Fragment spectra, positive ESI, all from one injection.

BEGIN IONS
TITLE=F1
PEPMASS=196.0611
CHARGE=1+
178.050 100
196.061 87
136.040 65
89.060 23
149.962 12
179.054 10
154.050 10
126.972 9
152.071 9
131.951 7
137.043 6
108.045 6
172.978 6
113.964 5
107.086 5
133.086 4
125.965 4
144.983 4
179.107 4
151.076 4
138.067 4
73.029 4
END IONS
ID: N-Acetyl Mesalazine, CC(=O)Nc1ccc(O)c(C(=O)O)c1; C9H9NO4, [M+H]+. No standard was run. Likely class: Benzene and substituted derivatives. It comes off at 135 s.
Assigned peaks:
  108.045: C6H6NO+ (C3H4O3 lost)
  136.040: C7H6NO2+ (C2H4O2 lost)
  152.071: C8H10NO2+ (CO2 lost)
  154.050: C7H8NO3+ (C2H2O lost)
  178.050: C9H8NO3+ (H2O lost)
  196.061: C9H10NO4+ (precursor)
Structure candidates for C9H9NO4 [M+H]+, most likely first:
  N-Acetyl Mesalazine, CC(=O)Nc1ccc(O)c(C(=O)O)c1, p=0.91
  something else, p=0.09

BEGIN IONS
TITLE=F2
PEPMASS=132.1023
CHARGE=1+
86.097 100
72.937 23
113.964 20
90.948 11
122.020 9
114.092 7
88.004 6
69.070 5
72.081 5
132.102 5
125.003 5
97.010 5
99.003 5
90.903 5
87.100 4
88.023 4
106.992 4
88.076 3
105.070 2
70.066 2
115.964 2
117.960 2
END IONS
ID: Ion C6H14NO2+, likely [M+H]+ of C6H13NO2; structure open. Likely class: Carboxylic acids and derivatives. It comes off at 130 s.
Assigned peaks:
  69.070: C5H9+ (CH5NO2 lost)
  72.081: C4H10N+ (C2H4O2 lost)
  86.097: C5H12N+ (CH2O2 lost)
  114.092: C6H12NO+ (H2O lost)
  132.102: C6H14NO2+ (precursor)
Structure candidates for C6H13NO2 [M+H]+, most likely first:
  Leucine, CC(C)CC(N)C(=O)O, p=0.29
  Isoleucine, CCC(C)C(N)C(=O)O, p=0.12
  Norleucine, CCCCC(N)C(=O)O, p=0.05
  something else, p=0.54

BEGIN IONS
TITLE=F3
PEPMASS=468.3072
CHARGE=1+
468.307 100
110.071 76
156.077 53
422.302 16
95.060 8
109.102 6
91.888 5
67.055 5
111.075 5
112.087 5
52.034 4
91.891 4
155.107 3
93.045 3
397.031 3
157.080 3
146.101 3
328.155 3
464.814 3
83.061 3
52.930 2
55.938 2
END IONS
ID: Ion C24H42N3O6+, likely [M+H]+ of C24H41N3O6; structure open. It comes off at 198 s.
Assigned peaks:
  67.055: C5H7+
  93.045: C5H5N2+
  95.060: C5H7N2+
  109.102: C8H13+
  110.071: C5H8N3+
  112.087: C5H10N3+
  155.107: C9H15O2+
  156.077: C6H10N3O2+
  422.302: C23H40N3O4+ (CH2O2 lost)
  468.307: C24H42N3O6+ (precursor)

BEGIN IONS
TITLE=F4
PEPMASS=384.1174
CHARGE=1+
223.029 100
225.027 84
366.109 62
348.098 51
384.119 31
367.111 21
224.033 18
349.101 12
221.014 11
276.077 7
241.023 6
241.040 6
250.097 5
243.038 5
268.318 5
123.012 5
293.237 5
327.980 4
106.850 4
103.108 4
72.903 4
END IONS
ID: No confident match or formula. It comes off at 84 s.

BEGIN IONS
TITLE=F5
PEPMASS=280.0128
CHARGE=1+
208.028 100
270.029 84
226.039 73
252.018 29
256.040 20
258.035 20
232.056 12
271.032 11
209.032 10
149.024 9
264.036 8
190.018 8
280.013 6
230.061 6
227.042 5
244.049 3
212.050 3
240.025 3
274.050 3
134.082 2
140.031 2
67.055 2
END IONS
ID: Not annotated. It comes off at 117 s.

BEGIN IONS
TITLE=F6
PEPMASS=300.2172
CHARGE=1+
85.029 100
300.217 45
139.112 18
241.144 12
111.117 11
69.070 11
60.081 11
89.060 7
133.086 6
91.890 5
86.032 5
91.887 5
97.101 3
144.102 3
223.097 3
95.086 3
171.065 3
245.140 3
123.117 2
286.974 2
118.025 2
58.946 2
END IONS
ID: Lipid: CAR 9:1 (C16H29NO4, [M+H]+). Double-bond position and branching are not determined. It comes off at 199 s.
Assigned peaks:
  60.081: C3H10N+
  69.070: C5H9+
  85.029: C4H5O2+
  111.117: C8H15+ (C8H15NO4 lost)
  139.112: C9H15O+ (C7H15NO3 lost)
  241.144: C13H21O4+ (C3H9N lost)
  300.217: C16H30NO4+ (precursor)

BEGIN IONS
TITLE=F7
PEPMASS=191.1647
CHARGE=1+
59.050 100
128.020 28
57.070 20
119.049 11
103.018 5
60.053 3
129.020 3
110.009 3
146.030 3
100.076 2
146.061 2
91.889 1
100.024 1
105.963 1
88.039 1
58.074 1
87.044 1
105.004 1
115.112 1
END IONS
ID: Ion C10H23O3+, likely [M+H]+ of C10H22O3; structure open. Likely class: Organooxygen compounds. It comes off at 217 s.
Assigned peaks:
  57.070: C4H9+ (C6H14O3 lost)
  59.050: C3H7O+ (C7H16O2 lost)
Structure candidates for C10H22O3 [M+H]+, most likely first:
  1-(1-butoxypropan-2-yloxy)propan-2-ol, CCCCOCC(C)OCC(C)O, p=0.27
  2-(2-butoxypropoxy)propan-1-ol, CCCCOC(C)COC(C)CO, p=0.05
  3-(3-butoxypropoxy)propan-1-ol, CCCCOCCCOCCCO (in silico), p=0.03
  1-(2-butoxypropoxy)propan-2-ol, CCCCOC(C)COCC(C)O, p=0.03
  something else, p=0.62

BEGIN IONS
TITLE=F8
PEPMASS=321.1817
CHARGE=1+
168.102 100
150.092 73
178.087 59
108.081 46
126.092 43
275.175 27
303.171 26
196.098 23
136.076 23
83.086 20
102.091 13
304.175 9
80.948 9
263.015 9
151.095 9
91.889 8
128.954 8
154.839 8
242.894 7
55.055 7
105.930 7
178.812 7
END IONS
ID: Ion C17H25N2O4+, likely [M+H]+ of C17H24N2O4; structure open. It comes off at 199 s.
Assigned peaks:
  55.055: C4H7+
  83.086: C6H11+
  102.091: C5H12NO+
  108.081: C7H10N+
  126.092: C7H12NO+ (C10H13NO3 lost)
  136.076: C8H10NO+ (C9H15NO3 lost)
  150.092: C9H12NO+ (C8H13NO3 lost)
  168.102: C9H14NO2+ (C8H11NO2 lost)
  178.087: C10H12NO2+ (C7H13NO2 lost)
  196.098: C10H14NO3+ (C7H11NO lost)
  275.175: C16H23N2O2+ (CH2O2 lost)
  303.171: C17H23N2O3+ (H2O lost)

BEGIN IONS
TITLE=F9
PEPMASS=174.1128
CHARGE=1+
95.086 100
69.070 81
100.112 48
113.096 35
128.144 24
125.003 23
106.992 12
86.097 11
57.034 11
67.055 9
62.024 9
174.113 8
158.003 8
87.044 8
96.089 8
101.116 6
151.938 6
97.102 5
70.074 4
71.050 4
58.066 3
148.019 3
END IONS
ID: The ion is C8H16NO3+. It comes off at 171 s.
Assigned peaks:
  57.034: C3H5O+ (C5H11NO2 lost)
  62.024: CH4NO2+ (C7H12O lost)
  67.055: C5H7+ (C3H9NO3 lost)
  69.070: C5H9+ (C3H7NO3 lost)
  86.097: C5H12N+ (C3H4O3 lost)
  87.044: C4H7O2+ (C4H9NO lost)
  95.086: C7H11+ (CH5NO3 lost)
  97.102: C7H13+ (CH3NO3 lost)
  100.112: C6H14N+ (C2H2O3 lost)
  113.096: C7H13O+ (CH3NO2 lost)
  174.113: C8H16NO3+ (precursor)
Structure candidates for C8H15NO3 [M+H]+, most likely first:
  CC1CC(OC(N)=O)CC(C)O1 (in silico), p=0.07
  (3-hydroxy-5-methylcyclohexyl) carbamate, CC1CC(O)CC(OC(N)=O)C1, p=0.03
  something else, p=0.90

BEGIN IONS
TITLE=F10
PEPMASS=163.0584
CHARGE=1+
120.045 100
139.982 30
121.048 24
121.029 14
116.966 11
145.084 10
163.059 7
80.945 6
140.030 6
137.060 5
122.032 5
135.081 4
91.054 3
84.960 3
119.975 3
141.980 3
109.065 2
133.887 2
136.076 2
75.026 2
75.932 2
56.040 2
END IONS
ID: Not annotated. It comes off at 92 s.

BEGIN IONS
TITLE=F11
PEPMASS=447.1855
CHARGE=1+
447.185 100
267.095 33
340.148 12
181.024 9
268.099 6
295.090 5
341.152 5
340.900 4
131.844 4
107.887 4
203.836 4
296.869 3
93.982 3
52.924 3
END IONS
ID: Not annotated. It comes off at 174 s.

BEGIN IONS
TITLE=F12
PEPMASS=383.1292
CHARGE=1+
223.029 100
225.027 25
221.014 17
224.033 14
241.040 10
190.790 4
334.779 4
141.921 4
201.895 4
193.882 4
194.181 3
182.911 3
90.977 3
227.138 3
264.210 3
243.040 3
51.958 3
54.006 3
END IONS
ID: No annotation. It comes off at 79 s.

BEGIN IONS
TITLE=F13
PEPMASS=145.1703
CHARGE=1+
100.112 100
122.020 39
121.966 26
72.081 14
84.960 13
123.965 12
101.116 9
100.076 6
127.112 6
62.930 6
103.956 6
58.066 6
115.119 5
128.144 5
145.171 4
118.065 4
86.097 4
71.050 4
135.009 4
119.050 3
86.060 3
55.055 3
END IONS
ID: Ion C8H21N2+, likely [M+H]+ of C8H20N2; structure open. Likely class: Organonitrogen compounds. It comes off at 150 s.
Assigned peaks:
  58.066: C3H8N+ (C5H13N lost)
  72.081: C4H10N+ (C4H11N lost)
  100.112: C6H14N+ (C2H7N lost)
  128.144: C8H18N+ (NH3 lost)
  145.171: C8H21N2+ (precursor)
Structure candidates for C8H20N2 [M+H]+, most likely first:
  N,N'-diethylbutane-1,4-diamine, CCNCCCCNCC, p=0.32
  something else, p=0.68

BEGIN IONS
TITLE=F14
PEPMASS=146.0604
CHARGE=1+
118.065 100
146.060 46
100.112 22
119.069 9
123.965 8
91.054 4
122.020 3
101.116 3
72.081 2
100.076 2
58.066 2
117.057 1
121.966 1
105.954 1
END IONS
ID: The ion is C9H8NO+. It comes off at 173 s.
Assigned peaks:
  118.065: C8H8N+ (CO lost)
  146.060: C9H8NO+ (precursor)

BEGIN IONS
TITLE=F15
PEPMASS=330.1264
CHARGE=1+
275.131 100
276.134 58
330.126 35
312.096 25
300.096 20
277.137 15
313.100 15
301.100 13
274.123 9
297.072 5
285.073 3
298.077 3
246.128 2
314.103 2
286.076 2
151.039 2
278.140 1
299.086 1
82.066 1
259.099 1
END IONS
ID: No annotation. It comes off at 164 s.

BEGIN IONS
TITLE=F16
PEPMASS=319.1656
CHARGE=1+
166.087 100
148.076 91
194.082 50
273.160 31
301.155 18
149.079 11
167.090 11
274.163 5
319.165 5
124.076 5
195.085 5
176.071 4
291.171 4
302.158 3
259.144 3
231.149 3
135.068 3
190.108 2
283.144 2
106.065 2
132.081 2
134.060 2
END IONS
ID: Ion C17H23N2O4+, likely [M+H]+ of C17H22N2O4; structure open. It comes off at 192 s.
Assigned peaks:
  124.076: C7H10NO+ (C10H13NO3 lost)
  148.076: C9H10NO+ (C8H13NO3 lost)
  166.087: C9H12NO2+ (C8H11NO2 lost)
  176.071: C10H10NO2+ (C7H13NO2 lost)
  194.082: C10H12NO3+ (C7H11NO lost)
  273.160: C16H21N2O2+ (CH2O2 lost)
  291.171: C16H23N2O3+ (CO lost)
  301.155: C17H21N2O3+ (H2O lost)
  319.165: C17H23N2O4+ (precursor)

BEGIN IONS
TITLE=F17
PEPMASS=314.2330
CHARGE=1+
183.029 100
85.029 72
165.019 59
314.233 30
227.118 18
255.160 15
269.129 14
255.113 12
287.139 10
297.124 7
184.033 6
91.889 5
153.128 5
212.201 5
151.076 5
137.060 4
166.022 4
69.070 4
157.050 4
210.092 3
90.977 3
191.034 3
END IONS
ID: Lipid: CAR 10:1 (C17H31NO4, [M+H]+). It comes off at 222 s.
Assigned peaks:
  85.029: C4H5O2+
  137.060: C8H9O2+ (C9H23NO2 lost)
  151.076: C9H11O2+ (C8H21NO2 lost)
  153.128: C10H17O+ (C7H15NO3 lost)
  212.201: C13H26NO+ (C4H6O3 lost)
  255.160: C14H23O4+ (C3H9N lost)
  314.233: C17H32NO4+ (precursor)

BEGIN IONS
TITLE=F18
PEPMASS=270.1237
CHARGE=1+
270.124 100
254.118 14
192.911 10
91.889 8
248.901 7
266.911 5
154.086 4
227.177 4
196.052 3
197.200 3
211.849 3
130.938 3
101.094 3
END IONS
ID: Not annotated. It comes off at 153 s.

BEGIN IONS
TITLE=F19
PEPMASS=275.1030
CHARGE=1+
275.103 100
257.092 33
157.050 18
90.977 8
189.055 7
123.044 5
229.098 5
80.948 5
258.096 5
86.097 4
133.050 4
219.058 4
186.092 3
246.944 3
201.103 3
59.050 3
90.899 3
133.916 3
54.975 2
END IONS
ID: The ion is C14H15N2O4+. It comes off at 215 s.
Assigned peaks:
  59.050: C3H7O+
  123.044: C7H7O2+ (C7H8N2O2 lost)
  133.050: C5H9O4+ (C9H6N2 lost)
  157.050: C7H9O4+ (C7H6N2 lost)
  186.092: C12H12NO+ (C2H3NO3 lost)
  189.055: C11H9O3+ (C3H6N2O lost)
  201.103: C12H13N2O+ (C2H2O3 lost)
  229.098: C13H13N2O2+ (CH2O2 lost)
  257.092: C14H13N2O3+ (H2O lost)
  275.103: C14H15N2O4+ (precursor)

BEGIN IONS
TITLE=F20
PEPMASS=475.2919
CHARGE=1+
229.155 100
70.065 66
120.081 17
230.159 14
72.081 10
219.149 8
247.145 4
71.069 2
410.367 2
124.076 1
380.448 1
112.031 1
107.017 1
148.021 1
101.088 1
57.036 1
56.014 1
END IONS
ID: The ion is C25H39N4O5+. Likely class: Polypeptides. It comes off at 183 s.
Assigned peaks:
  70.065: C4H8N+
  72.081: C4H10N+
  120.081: C8H10N+
  219.149: C13H19N2O+
  229.155: C11H21N2O3+
  247.145: C14H19N2O2+

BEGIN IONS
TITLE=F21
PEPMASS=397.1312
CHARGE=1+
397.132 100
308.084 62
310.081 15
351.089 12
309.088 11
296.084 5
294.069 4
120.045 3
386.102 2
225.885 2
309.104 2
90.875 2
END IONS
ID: Not annotated. It comes off at 187 s.

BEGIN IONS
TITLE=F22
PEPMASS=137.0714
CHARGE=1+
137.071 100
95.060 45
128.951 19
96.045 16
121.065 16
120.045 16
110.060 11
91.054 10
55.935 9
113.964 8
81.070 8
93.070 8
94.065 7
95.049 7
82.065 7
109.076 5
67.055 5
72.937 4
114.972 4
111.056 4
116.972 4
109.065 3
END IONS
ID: The ion is C7H9N2O+. It comes off at 73 s.
Assigned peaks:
  67.055: C5H7+ (C2H2N2O lost)
  81.070: C6H9+ (CN2O lost)
  82.065: C5H8N+ (C2HNO lost)
  94.065: C6H8N+ (HNCO lost)
  95.049: C6H7O+ (CH2N2 lost)
  95.060: C5H7N2+ (C2H2O lost)
  96.045: C5H6NO+ (C2H3N lost)
  109.076: C6H9N2+ (CO lost)
  110.060: C6H8NO+ (HCN lost)
  111.056: C5H7N2O+ (C2H2 lost)
  120.045: C7H6NO+ (NH3 lost)
  137.071: C7H9N2O+ (precursor)

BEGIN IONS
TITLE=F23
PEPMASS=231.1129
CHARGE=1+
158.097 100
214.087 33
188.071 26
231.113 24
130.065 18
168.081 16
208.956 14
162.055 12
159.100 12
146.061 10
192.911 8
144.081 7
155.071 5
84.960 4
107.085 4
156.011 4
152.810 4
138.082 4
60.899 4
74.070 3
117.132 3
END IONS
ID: [M+H]+ of C13H14N2O2. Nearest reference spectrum Tetrahydroharman-3-carboxylic acid, [nH]1c2c(c3ccccc13)CC(C(=O)O)NC2C; the fit is partial, so an isomer is as likely. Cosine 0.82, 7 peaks. It comes off at 124 s.
Assigned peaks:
  130.065: C9H8N+ (C4H7NO2 lost)
  144.081: C10H10N+ (C3H5NO2 lost)
  146.061: C9H8NO+ (C4H7NO lost)
  158.097: C11H12N+ (C2H3NO2 lost)
  168.081: C12H10N+ (CH5NO2 lost)
  188.071: C11H10NO2+ (C2H5N lost)
  214.087: C13H12NO2+ (NH3 lost)
  231.113: C13H15N2O2+ (precursor)

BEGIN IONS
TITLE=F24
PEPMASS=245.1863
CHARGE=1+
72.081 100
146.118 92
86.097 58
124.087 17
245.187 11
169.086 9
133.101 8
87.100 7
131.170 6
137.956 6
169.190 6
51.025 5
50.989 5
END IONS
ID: Ion C12H25N2O3+, likely [M+H]+ of C12H24N2O3; structure open. Likely class: Carboxylic acids and derivatives. It comes off at 153 s.
Assigned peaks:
  72.081: C4H10N+ (C8H15NO3 lost)
  86.097: C5H12N+ (C7H13NO3 lost)
  133.101: C10H13+ (C2H12N2O3 lost)
  146.118: C7H16NO2+ (C5H9NO lost)
  245.187: C12H25N2O3+ (precursor)

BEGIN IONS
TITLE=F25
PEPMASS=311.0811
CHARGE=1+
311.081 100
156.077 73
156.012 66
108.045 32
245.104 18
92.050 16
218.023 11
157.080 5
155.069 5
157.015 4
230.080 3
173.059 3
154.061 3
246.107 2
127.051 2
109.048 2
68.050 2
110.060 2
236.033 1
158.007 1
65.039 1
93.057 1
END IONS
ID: Putatively Sulfadimethoxine (C12H14N4O4S, [M+H]+): COc1cc(NS(=O)(=O)c2ccc(N)cc2)nc(OC)n1 The spectrum does not separate it from Sulfadoxine (COc1ncnc(NS(=O)(=O)c2ccc(N)cc2)c1OC). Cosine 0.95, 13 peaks. It comes off at 203 s.
Assigned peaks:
  65.039: C5H5+
  92.050: C6H6N+
  108.045: C6H6NO+
  110.060: C6H8NO+
  127.051: C5H7N2O2+ (C7H8N2O2S lost)
  154.061: C6H8N3O2+ (C6H7NO2S lost)
  156.012: C6H6NO2S+ (C6H9N3O2 lost)
  156.077: C6H10N3O2+ (C6H5NO2S lost)
  218.023: C6H8N3O4S+ (C6H7N lost)
  245.104: C12H13N4O2+ (H2O2S lost)
  311.081: C12H15N4O4S+ (precursor)

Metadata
Organism: Homo sapiens
Mass spectrometer: Q Exactive
Preparation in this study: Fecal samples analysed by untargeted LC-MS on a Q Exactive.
Material: feces
Clinical group: inflammatory bowel disease
Study: IBD Stool Samples Metabolomics
MassIVE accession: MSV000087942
